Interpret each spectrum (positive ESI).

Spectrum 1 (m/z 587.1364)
strong (>30%): 245.0630 [C8H14NaO7+] 275.0734 [C9H16NaO8+] 587.1370 [C26H28NaO14+ precursor]
weak (<5%): 177.0547 181.0856 209.0807 [C11H13O4+] 210.0840 215.0525 [C7H12NaO6+] 335.0533 365.0610 455.0953 [C21H20NaO10+] 467.0923 569.1280 [C26H26NaO13+ (H2O lost)]
ID: C26H28NaO14+; most likely C26H28O14 as [M+Na]+. No structure assigned. Retention 4.1 min.

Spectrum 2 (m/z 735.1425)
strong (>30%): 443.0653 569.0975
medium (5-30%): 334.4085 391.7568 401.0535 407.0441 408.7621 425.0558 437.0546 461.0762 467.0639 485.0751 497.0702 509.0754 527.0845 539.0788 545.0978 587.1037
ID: Unknown. Retention 5.0 min.

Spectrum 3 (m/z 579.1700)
strong (>30%): 327.0859 [C18H15O6+] 411.1071 [C22H19O8+] 429.1176 [C22H21O9+] 447.1281 [C22H23O10+] 579.1702 [C27H31O14+ precursor]
medium (5-30%): 73.0290 [C3H5O2+] 297.0749 [C17H13O5+] 309.0751 [C18H13O5+] 351.0859 [C20H15O6+] 357.0966 [C19H17O7+] 381.0966 [C21H17O7+] 393.0959
weak (<5%): 285.0756 [C16H13O5+] 365.1021 [C21H17O6+]
ID: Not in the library, but it fragments like Puerarin 6''-O-xyloside (O=c1c(-c2ccc(O)cc2)coc2c(C3OC(COC4OCC(O)C(O)C4O)C(O)C(O)C3O)c(O)ccc12) offset by +30.0106 = +CH2O. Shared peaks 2, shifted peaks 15. Formula C27H30O14, [M+H]+. Treat the relationship as a lead only. Retention 4.6 min.

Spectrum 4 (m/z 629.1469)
strong (>30%): 275.0734 [C9H16NaO8+] 629.1470 [C28H30NaO15+ precursor]
medium (5-30%): 215.0524 [C7H12NaO6+] 551.1156 [C26H24NaO12+ (C2H6O3 lost)] 569.1261 [C26H26NaO13+ (C2H4O2 lost)]
weak (<5%): 245.0624 [C8H14NaO7+] 497.1046 611.1384 [C28H28NaO14+ (H2O lost)]
ID: C28H30NaO15+; most likely C28H30O15 as [M+Na]+. No structure assigned. Retention 4.5 min.

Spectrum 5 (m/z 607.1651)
strong (>30%): 475.1231 [C23H23O11+]
medium (5-30%): 355.0809 [C19H15O7+] 397.0915 [C21H17O8+] 415.1023 [C21H19O9+] 457.1121 [C23H21O10+] 607.1652 [C28H31O15+ precursor]
weak (<5%): 73.0290 [C3H5O2+] 271.0599 [C15H11O5+] 283.0593 [C16H11O5+] 295.0598 [C17H11O5+] 313.0702 [C17H13O6+] 337.0700 [C19H13O6+] 367.0811 [C20H15O7+] 379.0812 [C21H15O7+] 409.0916 [C22H17O8+]
ID: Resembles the [M+H]+ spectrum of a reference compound (O=c1c(-c2ccc(O)cc2)coc2c(C3OC(CO)C(O)C(OC4OCC(O)C(O)C4O)C3O)c(O)cc(O)c12, m/z 565.1552); the precursor differs by +C2H2O. 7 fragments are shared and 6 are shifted. That gives C28H30O15 ([M+H]+). The formula is firmer than the structure. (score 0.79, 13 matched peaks). Retention 4.5 min.

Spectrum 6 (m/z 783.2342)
strong (>30%): 489.1388 [C24H25O11+]
medium (5-30%): 369.0966 [C20H17O7+] 471.1269 [C24H23O10+] 621.1832 [C29H33O15+]
weak (<5%): 327.0864 411.1063 429.1168 [C22H21O9+]
ID: C35H43O20+; most likely C35H42O20 as [M+H]+. No structure assigned. Retention 4.9 min.

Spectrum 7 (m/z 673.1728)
strong (>30%): 511.1210 [C24H24NaO11+] 673.1731 [C30H34NaO16+ precursor]
medium (5-30%): 305.0838 [C10H18NaO9+] 391.0782 [C20H16NaO7+] 429.1185 [C22H21O9+]
weak (<5%): 143.0314 185.0420 451.0997 493.1077 655.1675
ID: C30H34NaO16+; most likely C30H34O16 as [M+Na]+. No structure assigned. Retention 4.9 min.

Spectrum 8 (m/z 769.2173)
strong (>30%): 475.1232 [C23H23O11+]
medium (5-30%): 355.0808 [C19H15O7+] 457.1129 [C23H21O10+] 607.1652 [C28H31O15+]
weak (<5%): 295.0596 313.0700 397.0916 [C21H17O8+] 415.1019 [C21H19O9+]
ID: C34H41O20+; most likely C34H40O20 as [M+H]+. No structure assigned. Retention 4.2 min.

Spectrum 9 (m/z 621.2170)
strong (>30%): 313.0704 [C17H13O6+] 415.1020 [C21H19O9+] 489.1754 [C25H29O10+] 621.2170 [C30H37O14+ precursor]
medium (5-30%): 283.0597 [C16H11O5+] 337.0704 [C19H13O6+] 367.0815 [C20H15O7+] 369.1332 [C21H21O6+] 379.0810 397.0916 [C21H17O8+] 433.1128 [C21H21O10+] 471.1649 [C25H27O9+] 501.1760 [C26H29O10+] 565.1558 [C26H29O14+ (C4H8 lost)]
weak (<5%): 295.0595 343.0811 399.1427 453.1537
ID: C30H37O14+; most likely C30H36O14 as [M+H]+. No structure assigned. Retention 4.4 min.

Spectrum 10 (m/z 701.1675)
strong (>30%): 539.1156 [C25H24NaO12+] 701.1678 [C31H34NaO17+ precursor]
medium (5-30%): 185.0419 [C6H10NaO5+] 377.0625 [C19H14NaO7+]
weak (<5%): 295.0611 479.0938 [C23H20NaO10+] 521.1044 683.1591
ID: C31H34NaO17+; most likely C31H34O17 as [M+Na]+. No structure assigned. Retention 4.7 min.

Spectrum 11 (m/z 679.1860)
strong (>30%): 517.1337 [C25H25O12+]
medium (5-30%): 283.0605 [C16H11O5+] 295.0596 [C17H11O5+] 313.0704 [C17H13O6+] 337.0705 [C19H13O6+] 355.0807 [C19H15O7+] 361.0714 [C21H13O6+] 379.0810 [C21H15O7+] 397.0903 [C21H17O8+] 439.1019 [C23H19O9+] 457.1133 [C23H21O10+] 499.1236 [C25H23O11+]
weak (<5%): 271.0599 311.0555 351.0859 415.1045 421.0916 [C23H17O8+]
ID: C31H35O17+; most likely C31H34O17 as [M+H]+. No structure assigned. Likely class: Flavonoids. Retention 4.8 min.

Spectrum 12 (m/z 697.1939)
strong (>30%): 433.1125 [C21H21O10+] 565.1548 [C26H29O14+]
medium (5-30%): 313.0700 [C17H13O6+] 415.1024 [C21H19O9+] 445.1124 [C22H21O10+] 697.1939 [C31H37O18+ precursor]
weak (<5%): 367.0786 397.0915 [C21H17O8+]
ID: C31H37O18+; most likely C31H36O18 as [M+H]+. No structure assigned. Retention 4.3 min.

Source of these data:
Organism or sample type: Beta vulgaris
Acquired on: Orbitrap Fusion
Study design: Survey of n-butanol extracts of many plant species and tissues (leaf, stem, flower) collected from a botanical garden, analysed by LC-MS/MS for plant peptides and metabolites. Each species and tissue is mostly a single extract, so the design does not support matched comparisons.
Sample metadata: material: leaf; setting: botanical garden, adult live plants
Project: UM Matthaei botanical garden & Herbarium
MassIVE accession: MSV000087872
